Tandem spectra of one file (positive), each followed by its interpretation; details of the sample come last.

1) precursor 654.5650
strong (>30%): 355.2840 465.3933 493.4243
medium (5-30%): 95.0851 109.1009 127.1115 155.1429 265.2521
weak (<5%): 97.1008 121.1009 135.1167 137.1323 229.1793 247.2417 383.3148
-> triacylglycerol; TG 36:1; C39H72O6; [M+NH4]+. Sum composition; the individual chains are not resolved. Elutes at 23.6 min.
Peak formulas, by exact mass: 95.0851 = C7H11+; 109.1009 = C8H13+; 127.1115 = C8H15O+; 137.1323 = C10H17+; 155.1429 = C10H19O+; 265.2521 = C18H33O+; 355.2840 = C21H39O4+; 465.3933 = C29H53O4+; 493.4243 = C31H57O4+

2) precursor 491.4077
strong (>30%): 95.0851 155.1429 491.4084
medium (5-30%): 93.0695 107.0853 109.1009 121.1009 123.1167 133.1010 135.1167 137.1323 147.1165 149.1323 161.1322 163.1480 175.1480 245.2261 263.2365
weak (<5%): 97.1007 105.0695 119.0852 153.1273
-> The ion is C31H55O4+. Estimated probability 0.98. Elutes at 25.5 min.
Peak formulas, by exact mass: 93.0695 = C7H9+; 95.0851 = C7H11+; 97.1007 = C7H13+; 105.0695 = C8H9+; 107.0853 = C8H11+; 109.1009 = C8H13+; 119.0852 = C9H11+; 121.1009 = C9H13+; 123.1167 = C9H15+; 133.1010 = C10H13+; 135.1167 = C10H15+; 137.1323 = C10H17+; 147.1165 = C11H15+; 149.1323 = C11H17+; 153.1273 = C10H17O+; 155.1429 = C10H19O+; 161.1322 = C12H17+; 163.1480 = C12H19+; 175.1480 = C13H19+; 245.2261 = C18H29+; 263.2365 = C18H31O+; 491.4084 = C31H55O4+ precursor

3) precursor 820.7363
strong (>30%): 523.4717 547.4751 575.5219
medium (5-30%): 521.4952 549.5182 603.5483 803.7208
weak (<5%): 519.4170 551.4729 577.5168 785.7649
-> Likely formula C51H94O6 ([M+NH4]+, ion C51H98NO6+). Class: Glycerolipids. Estimated probability 0.96. Elutes at 27.2 min.
Peak formulas, by exact mass: 523.4717 = C33H63O4+; 575.5219 = C34H71O6+

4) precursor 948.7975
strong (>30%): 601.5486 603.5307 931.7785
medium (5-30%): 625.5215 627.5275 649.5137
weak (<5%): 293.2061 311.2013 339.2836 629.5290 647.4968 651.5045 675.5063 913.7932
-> Lipid: TG 58:8 (C61H102O6, [M+NH4]+). Elutes at 27.3 min.

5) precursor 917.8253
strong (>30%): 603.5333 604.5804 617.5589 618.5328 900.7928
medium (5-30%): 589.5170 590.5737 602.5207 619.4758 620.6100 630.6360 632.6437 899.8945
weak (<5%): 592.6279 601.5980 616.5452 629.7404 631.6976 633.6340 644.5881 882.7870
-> The ion is C57H109N2O6+. Another ion of the same compound would help confirm this. Estimated probability 0.91. Elutes at 28.2 min.
Peak formulas, by exact mass: 603.5333 = C39H71O4+; 617.5589 = C39H73N2O3+; 618.5328 = C38H70N2O4+•

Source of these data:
Organism or sample type: Homo sapiens
Mass spectrometer: LTQ Velos ETD
Sample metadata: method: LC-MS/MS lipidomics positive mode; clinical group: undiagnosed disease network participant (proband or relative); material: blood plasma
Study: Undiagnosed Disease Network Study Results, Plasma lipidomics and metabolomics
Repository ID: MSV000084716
